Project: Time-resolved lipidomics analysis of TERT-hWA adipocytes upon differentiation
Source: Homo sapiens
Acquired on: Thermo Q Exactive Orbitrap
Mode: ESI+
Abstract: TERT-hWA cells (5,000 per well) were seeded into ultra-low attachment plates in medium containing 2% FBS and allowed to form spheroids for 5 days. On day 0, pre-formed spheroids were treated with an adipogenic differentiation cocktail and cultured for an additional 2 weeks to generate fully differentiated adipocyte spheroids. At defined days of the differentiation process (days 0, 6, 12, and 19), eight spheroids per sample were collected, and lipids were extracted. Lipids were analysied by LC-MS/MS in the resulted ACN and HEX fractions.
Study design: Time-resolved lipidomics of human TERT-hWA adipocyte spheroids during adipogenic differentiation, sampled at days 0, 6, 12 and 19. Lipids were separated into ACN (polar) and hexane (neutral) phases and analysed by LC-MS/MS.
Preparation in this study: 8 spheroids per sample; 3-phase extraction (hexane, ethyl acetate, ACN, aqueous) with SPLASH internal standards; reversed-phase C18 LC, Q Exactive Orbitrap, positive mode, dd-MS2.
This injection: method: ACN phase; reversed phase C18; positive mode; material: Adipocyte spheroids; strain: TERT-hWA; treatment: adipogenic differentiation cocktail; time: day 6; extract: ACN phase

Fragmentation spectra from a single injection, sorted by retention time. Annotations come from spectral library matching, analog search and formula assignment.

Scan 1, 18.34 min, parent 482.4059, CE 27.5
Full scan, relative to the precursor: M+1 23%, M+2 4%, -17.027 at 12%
	[441.299:408]
	[283.176:3574] (C12H27O7+)
	[239.150:421] (C10H23O6+)
	[218.921:564]
	[195.123:514] (C8H19O5+)
	[177.113:2805]
	[149.118:1598] (C7H17O3+)
	[133.086:9721]
	[107.071:904] (C4H11O3+)
	[97.007:2152]
	[90.977:507]
	[89.060:9999]
	[82.946:398]
	[57.071:611] (C4H9+)
Identity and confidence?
Likely formula C25H52O7 ([M+NH4]+, ion C25H56NO7+). Class: Organooxygen compounds. Confidence 0.90.
Possible structures for C25H52O7 [M+NH4]+ (probability): CCCCCCCCCCCCCOCCOCCOCCOCCOCCOCCO: 27%; CCCCCCCCCCCC(C)OCCOCCOCCOCCOCCOCCO (in silico): 8%; other: 65%

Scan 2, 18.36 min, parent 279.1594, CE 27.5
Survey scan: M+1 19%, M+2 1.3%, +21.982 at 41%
	[209.081:1654] (C11H13O4+)
	[191.071:1294] (C11H11O3+)
	[167.034:511] (C8H7O4+)
	[149.024:9999] (C8H5O3+)
	[57.071:1826] (C4H9+)
What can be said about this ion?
Likely formula C16H22O4 ([M+H]+, ion C16H23O4+). Class: Benzene and substituted derivatives. Confidence 0.96.
Possible structures for C16H22O4 [M+H]+ (probability): 2-O-pentan-2-yl 1-O-propyl benzene-1,2-dicarboxylate, CCCOC(=O)c1ccccc1C(=O)OC(C)CCC: 6%; Dibutyl phthalate, CCCCOC(=O)c1ccccc1C(=O)OCCCC: 4%; Diisobutyl phthalate, CC(C)COC(=O)c1ccccc1C(=O)OCC(C)C: 3%; other: 87%

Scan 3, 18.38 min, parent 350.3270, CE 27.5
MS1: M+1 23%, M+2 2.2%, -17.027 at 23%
	[227.201:489]
	[164.921:707]
	[151.097:9999] (C6H15O4+)
	[149.118:600] (C7H17O3+)
	[133.086:1284]
	[128.954:821]
	[107.071:1457] (C4H11O3+)
	[97.008:1511]
	[89.060:7621]
	[87.045:499] (C4H7O2+)
	[85.102:1049] (C6H13+)
	[74.097:916]
	[71.086:1893] (C5H11+)
	[57.071:1412] (C4H9+)
What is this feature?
Likely formula C19H40O4 ([M+NH4]+, ion C19H44NO4+). Class: Organooxygen compounds. Confidence 0.91.
Possible structures for C19H40O4 [M+NH4]+ (probability): 2-[2-(2-tridecoxyethoxy)ethoxy]ethanol, CCCCCCCCCCCCCOCCOCCOCCO: 50%; 2-[2-(2-tridecan-2-yloxyethoxy)ethoxy]ethanol, CCCCCCCCCCCC(C)OCCOCCOCCO: 7%; 2-[2-[2-(11-methyldodecoxy)ethoxy]ethoxy]ethanol, CC(C)CCCCCCCCCCOCCOCCOCCO: 3%; other: 40%

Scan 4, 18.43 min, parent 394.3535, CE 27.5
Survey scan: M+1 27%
	[394.348:851]
	[377.265:385]
	[274.942:367]
	[195.123:9999] (C8H19O5+)
	[177.113:1396]
	[151.097:1377] (C6H15O4+)
	[149.118:909] (C7H17O3+)
	[133.086:6284]
	[107.071:1313] (C4H11O3+)
	[97.006:1164]
	[89.060:7714]
	[82.946:460]
	[71.086:994] (C5H11+)
	[57.071:515] (C4H9+)
Identity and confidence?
Likely formula C21H44O5 ([M+NH4]+, ion C21H48NO5+). Class: Organooxygen compounds. Confidence 0.96.
Possible structures for C21H44O5 [M+NH4]+ (probability): 2-[2-[2-(2-tridecoxyethoxy)ethoxy]ethoxy]ethanol, CCCCCCCCCCCCCOCCOCCOCCOCCO: 13%; 2-[2-[2-(2-tridecan-7-yloxyethoxy)ethoxy]ethoxy]ethanol, CCCCCCC(CCCCCC)OCCOCCOCCOCCO: 6%; CCCCCCCCCCCC(C)OCCOCCOCCOCCO (in silico): 4%; other: 77%

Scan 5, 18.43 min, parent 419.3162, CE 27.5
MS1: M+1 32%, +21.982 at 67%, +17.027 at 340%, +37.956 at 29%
	[307.110:380]
	[209.082:589] (C11H13O4+)
	[191.071:750] (C11H11O3+)
	[164.921:267]
	[149.060:1374] (C9H9O2+)
	[149.024:3474] (C8H5O3+)
	[147.998:803]
	[121.065:531] (C8H9O+)
	[107.050:9999] (C7H7O+)
	[97.007:727]
	[85.102:4211] (C6H13+)
	[81.084:279]
	[71.086:6894] (C5H11+)
	[57.071:3755] (C4H9+)
What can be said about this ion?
Likely formula C26H42O4 ([M+H]+, ion C26H43O4+). Confidence 0.98.

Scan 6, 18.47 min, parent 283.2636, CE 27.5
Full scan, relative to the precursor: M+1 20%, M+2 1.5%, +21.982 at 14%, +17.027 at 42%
	[283.264:9999] (precursor)
	[149.133:1384] (C11H17+)
	[135.117:1697] (C10H15+)
	[123.117:1637] (C9H15+)
	[121.102:1348] (C9H13+)
	[109.102:3923] (C8H13+)
	[97.102:1865] (C7H13+)
	[95.086:5346] (C7H11+)
	[89.060:2446]
	[83.086:2915] (C6H11+)
	[81.071:3798] (C6H9+)
	[69.071:2671] (C5H9+)
	[66.018:3383]
	[57.071:1841] (C4H9+)
Best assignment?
Likely formula C18H34O2 ([M+H]+, ion C18H35O2+). Confidence 0.90.

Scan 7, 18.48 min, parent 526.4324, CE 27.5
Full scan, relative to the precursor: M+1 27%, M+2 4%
	[460.892:380]
	[453.109:379]
	[327.203:1511] (C14H31O8+)
	[283.176:371]
	[264.929:433]
	[227.201:632] (C14H27O2+)
	[216.924:384]
	[177.112:1981]
	[149.118:1393] (C7H17O3+)
	[133.086:9999]
	[128.954:2820]
	[107.071:456] (C4H11O3+)
	[97.006:763]
	[89.060:8900]
Best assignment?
Likely formula C27H56O8 ([M+NH4]+, ion C27H60NO8+). Class: Organooxygen compounds. Confidence 0.91.
Possible structures for C27H56O8 [M+NH4]+ (probability): CCCCCCCCCCCCCOCCOCCOCCOCCOCCOCCOCCO: 27%; CC(C)CCCCCCCCCCOCCOCCOCCOCCOCCOCCOCCO: 7%; CCCCCCCCCCCC(C)OCCOCCOCCOCCOCCOCCOCCO (in silico): 4%; other: 62%

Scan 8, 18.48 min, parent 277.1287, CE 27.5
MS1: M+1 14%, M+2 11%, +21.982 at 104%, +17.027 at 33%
	[217.108:806]
	[203.092:204] (C9H15O5+)
	[171.138:316]
	[157.050:9999] (C7H9O4+)
	[149.024:226]
	[133.050:845] (C5H9O4+)
	[129.019:502] (C5H5O4+)
	[105.019:277] (C3H5O4+)
	[97.008:227]
	[90.977:232]
	[82.946:595]
	[80.949:650]
Identity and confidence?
[M+H]+, C12H20O7, O=C(OCC)C(O)(CC(=O)OCC)CC(=O)OCC, Triethyl citrate [level 2]. Compound class: Organic acids and derivatives > Carboxylic acids and derivatives.

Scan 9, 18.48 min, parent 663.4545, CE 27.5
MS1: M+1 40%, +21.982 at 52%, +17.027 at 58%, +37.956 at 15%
	[611.386:353]
	[607.392:792] (C38H56O4P+)
	[555.324:1199]
	[551.330:4004] (C34H48O4P+)
	[495.267:9999] (C30H40O4P+)
	[495.230:265]
	[439.204:2885] (C26H32O4P+)
	[383.141:496]
	[226.952:345]
	[97.009:413]
	[97.006:361]
	[90.977:260]
	[57.071:302]
	[55.030:457]
Identity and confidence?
[M+H]+ of Tris(2,4-di-tert-butylphenyl)phosphate (C42H63O4P); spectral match. CC(C)(C)c1ccc(OP(=O)(Oc2ccc(C(C)(C)C)cc2C(C)(C)C)Oc2ccc(C(C)(C)C)cc2C(C)(C)C)c(C(C)(C)C)c1. Class: Organic phosphoric acids and derivatives.

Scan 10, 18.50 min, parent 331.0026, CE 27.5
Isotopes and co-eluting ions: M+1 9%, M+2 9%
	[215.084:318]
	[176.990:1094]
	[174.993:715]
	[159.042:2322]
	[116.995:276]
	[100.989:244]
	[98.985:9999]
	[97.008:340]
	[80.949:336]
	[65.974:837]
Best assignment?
Unassigned.

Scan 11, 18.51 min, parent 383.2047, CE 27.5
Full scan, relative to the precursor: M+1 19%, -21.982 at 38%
	[383.205:9999] (precursor)
	[356.684:128]
	[327.142:1459] (C14H24NaO7+)
	[327.080:148]
	[281.136:374] (C13H22NaO5+)
	[267.121:653] (C12H20NaO5+)
	[193.119:116]
	[136.901:119]
	[128.954:171]
	[109.994:111]
	[97.007:488]
	[76.052:139]
	[66.057:222]
	[66.055:1069]
Identity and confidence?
Tributyl citrate, CCCCOC(=O)CC(O)(CC(=O)OCCCC)C(=O)OCCCC or a close isomer (C18H32O7, [M+Na]+). Class: Carboxylic acids and derivatives. Confidence 0.90.
Possible structures for C18H32O7 [M+Na]+ (probability): Tributyl citrate, CCCCOC(=O)CC(O)(CC(=O)OCCCC)C(=O)OCCCC: 34%; tris(2-methylpropyl) 2-hydroxypropane-1,2,3-tricarboxylate, CC(C)COC(=O)CC(O)(CC(=O)OCC(C)C)C(=O)OCC(C)C: 16%; other: 50%

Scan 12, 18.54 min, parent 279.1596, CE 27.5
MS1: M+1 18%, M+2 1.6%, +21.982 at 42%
	[209.081:1750] (C11H13O4+)
	[191.071:1229] (C11H11O3+)
	[167.034:523] (C8H7O4+)
	[149.024:9999] (C8H5O3+)
	[57.071:1866] (C4H9+)
Best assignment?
Likely formula C16H22O4 ([M+H]+, ion C16H23O4+). Class: Benzene and substituted derivatives. Confidence 0.96.
Possible structures for C16H22O4 [M+H]+ (probability): 2-O-pentan-2-yl 1-O-propyl benzene-1,2-dicarboxylate, CCCOC(=O)c1ccccc1C(=O)OC(C)CCC: 6%; Dibutyl phthalate, CCCCOC(=O)c1ccccc1C(=O)OCCCC: 4%; Diisobutyl phthalate, CC(C)COC(=O)c1ccccc1C(=O)OCC(C)C: 3%; other: 87%

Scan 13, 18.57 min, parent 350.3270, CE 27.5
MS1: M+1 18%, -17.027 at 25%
	[227.201:432]
	[164.921:515]
	[151.097:9999] (C6H15O4+)
	[149.118:726] (C7H17O3+)
	[133.086:1465]
	[128.954:778]
	[107.071:1101] (C4H11O3+)
	[97.008:1114]
	[89.060:7319]
	[87.045:547] (C4H7O2+)
	[85.102:1120] (C6H13+)
	[74.097:519]
	[71.086:1887] (C5H11+)
	[57.071:1124] (C4H9+)
Best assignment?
Likely formula C19H40O4 ([M+NH4]+, ion C19H44NO4+). Class: Organooxygen compounds. Confidence 0.91.
Possible structures for C19H40O4 [M+NH4]+ (probability): 2-[2-(2-tridecoxyethoxy)ethoxy]ethanol, CCCCCCCCCCCCCOCCOCCOCCO: 50%; 2-[2-(2-tridecan-2-yloxyethoxy)ethoxy]ethanol, CCCCCCCCCCCC(C)OCCOCCOCCO: 7%; 2-[2-[2-(11-methyldodecoxy)ethoxy]ethoxy]ethanol, CC(C)CCCCCCCCCCOCCOCCOCCO: 3%; other: 40%

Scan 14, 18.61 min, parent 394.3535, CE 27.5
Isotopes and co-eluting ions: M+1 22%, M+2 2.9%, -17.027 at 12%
	[394.349:632]
	[195.123:9999] (C8H19O5+)
	[177.113:1045]
	[151.097:1329] (C6H15O4+)
	[150.027:435]
	[149.118:1119] (C7H17O3+)
	[133.086:7104]
	[107.071:2002] (C4H11O3+)
	[102.128:506]
	[97.007:873]
	[89.060:8813]
	[85.066:428] (C5H9O+)
	[71.087:579] (C5H11+)
	[57.071:776] (C4H9+)
Annotation?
Likely formula C21H44O5 ([M+NH4]+, ion C21H48NO5+). Class: Organooxygen compounds. Confidence 0.96.
Possible structures for C21H44O5 [M+NH4]+ (probability): 2-[2-[2-(2-tridecoxyethoxy)ethoxy]ethoxy]ethanol, CCCCCCCCCCCCCOCCOCCOCCOCCO: 13%; 2-[2-[2-(2-tridecan-7-yloxyethoxy)ethoxy]ethoxy]ethanol, CCCCCCC(CCCCCC)OCCOCCOCCOCCO: 6%; CCCCCCCCCCCC(C)OCCOCCOCCOCCO (in silico): 4%; other: 77%

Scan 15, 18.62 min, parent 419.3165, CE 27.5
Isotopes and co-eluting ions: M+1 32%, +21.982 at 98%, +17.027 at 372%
	[307.109:365]
	[209.081:742] (C11H13O4+)
	[167.034:288]
	[164.921:381]
	[149.060:1379] (C9H9O2+)
	[149.024:3620] (C8H5O3+)
	[147.998:561]
	[121.065:388]
	[107.050:9999] (C7H7O+)
	[97.008:685]
	[85.102:3567] (C6H13+)
	[80.949:413]
	[71.086:5795] (C5H11+)
	[57.071:2688] (C4H9+)
What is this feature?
Likely formula C26H42O4 ([M+H]+, ion C26H43O4+). Confidence 0.98.

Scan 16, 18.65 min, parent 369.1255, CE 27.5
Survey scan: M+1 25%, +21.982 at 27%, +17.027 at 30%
	[369.126:666] (precursor)
	[327.079:9999] (C18H16O4P+)
	[232.908:753]
	[164.921:1194]
	[96.922:342]
What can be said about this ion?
Likely formula C21H21O4P ([M+H]+, ion C21H22O4P+). Class: Organic phosphoric acids and derivatives. Confidence 0.97.
Possible structures for C21H21O4P [M+H]+ (probability): 2-Isopropylphenyl diphenyl phosphate, CC(C)c1ccccc1OP(=O)(Oc1ccccc1)Oc1ccccc1: 24%; diphenyl (4-propan-2-ylphenyl) phosphate, CC(C)c1ccc(OP(=O)(Oc2ccccc2)Oc2ccccc2)cc1: 7%; other: 69%

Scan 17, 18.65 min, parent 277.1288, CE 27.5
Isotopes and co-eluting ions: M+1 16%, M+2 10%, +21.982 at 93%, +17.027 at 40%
	[217.108:749]
	[203.092:263] (C9H15O5+)
	[185.045:224]
	[157.050:9999] (C7H9O4+)
	[133.050:867] (C5H9O4+)
	[129.019:373] (C5H5O4+)
	[105.019:309] (C3H5O4+)
	[97.008:507]
	[90.977:268]
	[82.946:607]
	[80.949:452]
Annotation?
Putatively Triethyl citrate (C12H20O7, [M+H]+): CCOC(=O)CC(O)(CC(=O)OCC)C(=O)OCC. (Organic acids and derivatives / Carboxylic acids and derivatives)

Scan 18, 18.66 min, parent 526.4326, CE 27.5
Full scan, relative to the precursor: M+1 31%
	[327.202:1330] (C14H31O8+)
	[283.175:391]
	[264.928:463]
	[177.113:2761]
	[150.954:402]
	[149.118:1361] (C7H17O3+)
	[133.086:9999]
	[128.954:2402]
	[107.071:417] (C4H11O3+)
	[97.007:2676]
	[89.060:8100]
	[87.045:397]
	[80.949:460]
	[71.086:590] (C5H11+)
Annotation?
Likely formula C27H56O8 ([M+NH4]+, ion C27H60NO8+). Class: Organooxygen compounds. Confidence 0.91.
Possible structures for C27H56O8 [M+NH4]+ (probability): CCCCCCCCCCCCCOCCOCCOCCOCCOCCOCCOCCO: 27%; CC(C)CCCCCCCCCCOCCOCCOCCOCCOCCOCCOCCO: 7%; CCCCCCCCCCCC(C)OCCOCCOCCOCCOCCOCCOCCO (in silico): 4%; other: 62%

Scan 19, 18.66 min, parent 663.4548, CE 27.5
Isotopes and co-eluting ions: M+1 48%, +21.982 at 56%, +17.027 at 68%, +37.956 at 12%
	[611.384:471]
	[607.391:762] (C38H56O4P+)
	[555.325:890]
	[551.330:3867] (C34H48O4P+)
	[499.263:314]
	[495.267:9999] (C30H40O4P+)
	[439.204:2364] (C26H32O4P+)
	[383.141:210] (C22H24O4P+)
	[226.951:227]
	[97.008:565]
	[97.005:222]
	[57.071:311]
	[55.030:440]
What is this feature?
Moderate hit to Tris(2,4-di-tert-butylphenyl)phosphate, CC(C)(C)c1ccc(OP(=O)(Oc2ccc(C(C)(C)C)cc2C(C)(C)C)Oc2ccc(C(C)(C)C)cc2C(C)(C)C)c(C(C)(C)C)c1; C42H63O4P as [M+H]+. The formula is firmer than the structure. Belongs to Organic phosphoric acids and derivatives.

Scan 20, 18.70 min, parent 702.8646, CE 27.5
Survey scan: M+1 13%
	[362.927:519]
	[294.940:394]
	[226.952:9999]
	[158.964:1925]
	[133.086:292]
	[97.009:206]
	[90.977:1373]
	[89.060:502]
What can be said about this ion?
No annotation.

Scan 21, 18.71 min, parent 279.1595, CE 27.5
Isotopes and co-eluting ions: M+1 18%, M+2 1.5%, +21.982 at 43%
	[209.081:1781] (C11H13O4+)
	[191.071:1252] (C11H11O3+)
	[167.034:527] (C8H7O4+)
	[149.024:9999] (C8H5O3+)
	[57.071:1888] (C4H9+)
Identity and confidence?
Likely formula C16H22O4 ([M+H]+, ion C16H23O4+). Class: Benzene and substituted derivatives. Confidence 0.96.
Possible structures for C16H22O4 [M+H]+ (probability): 2-O-pentan-2-yl 1-O-propyl benzene-1,2-dicarboxylate, CCCOC(=O)c1ccccc1C(=O)OC(C)CCC: 6%; Dibutyl phthalate, CCCCOC(=O)c1ccccc1C(=O)OCCCC: 4%; Diisobutyl phthalate, CC(C)COC(=O)c1ccccc1C(=O)OCC(C)C: 3%; other: 87%

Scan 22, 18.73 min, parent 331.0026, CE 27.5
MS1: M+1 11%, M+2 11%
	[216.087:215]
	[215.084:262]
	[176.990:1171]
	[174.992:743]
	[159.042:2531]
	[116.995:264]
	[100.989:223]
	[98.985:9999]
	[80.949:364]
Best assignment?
No annotation.

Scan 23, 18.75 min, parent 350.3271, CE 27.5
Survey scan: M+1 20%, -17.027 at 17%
	[325.908:463]
	[164.921:876]
	[151.097:9999] (C6H15O4+)
	[149.118:496] (C7H17O3+)
	[133.086:2037]
	[128.954:577]
	[107.071:995] (C4H11O3+)
	[97.008:713]
	[97.006:662]
	[89.060:7348]
	[85.102:1211] (C6H13+)
	[74.097:692]
	[71.086:1645] (C5H11+)
	[57.071:1272] (C4H9+)
Annotation?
Likely formula C19H40O4 ([M+NH4]+, ion C19H44NO4+). Class: Organooxygen compounds. Confidence 0.91.
Possible structures for C19H40O4 [M+NH4]+ (probability): 2-[2-(2-tridecoxyethoxy)ethoxy]ethanol, CCCCCCCCCCCCCOCCOCCOCCO: 50%; 2-[2-(2-tridecan-2-yloxyethoxy)ethoxy]ethanol, CCCCCCCCCCCC(C)OCCOCCOCCO: 7%; 2-[2-[2-(11-methyldodecoxy)ethoxy]ethoxy]ethanol, CC(C)CCCCCCCCCCOCCOCCOCCO: 3%; other: 40%

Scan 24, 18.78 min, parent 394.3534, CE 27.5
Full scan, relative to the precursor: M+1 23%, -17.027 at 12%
	[394.348:521]
	[195.123:9999] (C8H19O5+)
	[177.112:949]
	[151.097:1166] (C6H15O4+)
	[151.028:565]
	[150.027:475]
	[149.118:835] (C7H17O3+)
	[149.024:442]
	[133.086:5629]
	[107.071:1395] (C4H11O3+)
	[97.009:439]
	[97.006:761]
	[89.060:7558]
	[57.071:558] (C4H9+)
Identity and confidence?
Likely formula C21H44O5 ([M+NH4]+, ion C21H48NO5+). Class: Organooxygen compounds. Confidence 0.96.
Possible structures for C21H44O5 [M+NH4]+ (probability): 2-[2-[2-(2-tridecoxyethoxy)ethoxy]ethoxy]ethanol, CCCCCCCCCCCCCOCCOCCOCCOCCO: 13%; 2-[2-[2-(2-tridecan-7-yloxyethoxy)ethoxy]ethoxy]ethanol, CCCCCCC(CCCCCC)OCCOCCOCCOCCO: 6%; CCCCCCCCCCCC(C)OCCOCCOCCOCCO (in silico): 4%; other: 77%

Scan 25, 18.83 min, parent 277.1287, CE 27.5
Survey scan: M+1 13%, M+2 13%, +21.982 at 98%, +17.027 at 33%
	[217.108:831]
	[203.092:236] (C9H15O5+)
	[185.045:215]
	[157.050:9999] (C7H9O4+)
	[157.014:211]
	[149.024:274]
	[133.050:709] (C5H9O4+)
	[129.019:444] (C5H5O4+)
	[105.019:242] (C3H5O4+)
	[97.008:265]
	[90.977:243]
	[82.946:622]
	[80.949:771]
Identity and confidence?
[M+H]+, C12H20O7, CCOC(=O)CC(O)(CC(=O)OCC)C(=O)OCC, Triethyl citrate [level 2]. (Organic acids and derivatives > Carboxylic acids and derivatives)

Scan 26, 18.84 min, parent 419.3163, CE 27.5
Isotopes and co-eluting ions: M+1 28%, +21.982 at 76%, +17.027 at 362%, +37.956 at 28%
	[363.172:302]
	[209.081:397]
	[191.071:459] (C11H11O3+)
	[167.035:266]
	[164.921:262]
	[149.060:1175] (C9H9O2+)
	[149.024:2871] (C8H5O3+)
	[127.149:246]
	[121.066:300]
	[107.050:9999] (C7H7O+)
	[97.008:1165]
	[85.102:2929] (C6H13+)
	[71.086:5644] (C5H11+)
	[57.071:3017] (C4H9+)
Best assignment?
Likely formula C26H42O4 ([M+H]+, ion C26H43O4+). Confidence 0.98.

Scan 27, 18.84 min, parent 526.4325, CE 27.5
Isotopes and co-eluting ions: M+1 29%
	[499.948:396]
	[327.202:1903] (C14H31O8+)
	[283.177:552]
	[244.864:340]
	[177.113:2876]
	[149.118:1203] (C7H17O3+)
	[133.086:9999]
	[128.954:2477]
	[107.071:737] (C4H11O3+)
	[105.003:360]
	[97.007:2428]
	[89.060:9950]
	[86.074:372]
	[61.956:400]
What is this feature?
Likely formula C27H56O8 ([M+NH4]+, ion C27H60NO8+). Class: Organooxygen compounds. Confidence 0.92.
Possible structures for C27H56O8 [M+NH4]+ (probability): CCCCCCCCCCCCCOCCOCCOCCOCCOCCOCCOCCO: 27%; CC(C)CCCCCCCCCCOCCOCCOCCOCCOCCOCCOCCO: 7%; CCCCCCCCCCCC(C)OCCOCCOCCOCCOCCOCCOCCO (in silico): 4%; other: 62%

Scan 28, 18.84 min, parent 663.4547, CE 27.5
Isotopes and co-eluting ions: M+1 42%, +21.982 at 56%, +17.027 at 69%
	[611.386:308]
	[607.392:740] (C38H56O4P+)
	[555.324:1108]
	[551.330:3869] (C34H48O4P+)
	[499.263:207]
	[495.267:9999] (C30H40O4P+)
	[439.204:2365] (C26H32O4P+)
	[383.142:381] (C22H24O4P+)
	[226.952:312]
	[158.964:251]
	[57.071:317]
	[55.030:441]
Best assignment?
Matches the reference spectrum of Tris(2,4-di-tert-butylphenyl)phosphate. Formula C42H63O4P, ion [M+H]+, structure c1cc(C(C)(C)C)cc(C(C)(C)C)c1OP(=O)(Oc1ccc(C(C)(C)C)cc1C(C)(C)C)Oc1ccc(C(C)(C)C)cc1C(C)(C)C. Class: Organic acids and derivatives > Organic phosphoric acids and derivatives.

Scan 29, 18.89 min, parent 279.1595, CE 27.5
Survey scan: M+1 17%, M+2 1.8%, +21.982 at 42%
	[209.081:1385] (C11H13O4+)
	[191.071:1015] (C11H11O3+)
	[167.034:507] (C8H7O4+)
	[149.024:9999] (C8H5O3+)
	[57.071:1753] (C4H9+)
Which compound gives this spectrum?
Likely formula C16H22O4 ([M+H]+, ion C16H23O4+). Class: Benzene and substituted derivatives. Confidence 0.95.
Possible structures for C16H22O4 [M+H]+ (probability): 2-O-pentan-2-yl 1-O-propyl benzene-1,2-dicarboxylate, CCCOC(=O)c1ccccc1C(=O)OC(C)CCC: 6%; Dibutyl phthalate, CCCCOC(=O)c1ccccc1C(=O)OCCCC: 4%; Diisobutyl phthalate, CC(C)COC(=O)c1ccccc1C(=O)OCC(C)C: 3%; other: 87%

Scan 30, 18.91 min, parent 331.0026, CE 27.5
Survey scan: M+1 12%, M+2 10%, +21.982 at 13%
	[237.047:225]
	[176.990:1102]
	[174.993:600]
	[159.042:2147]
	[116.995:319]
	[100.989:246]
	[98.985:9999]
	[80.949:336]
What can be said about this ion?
Not annotated.
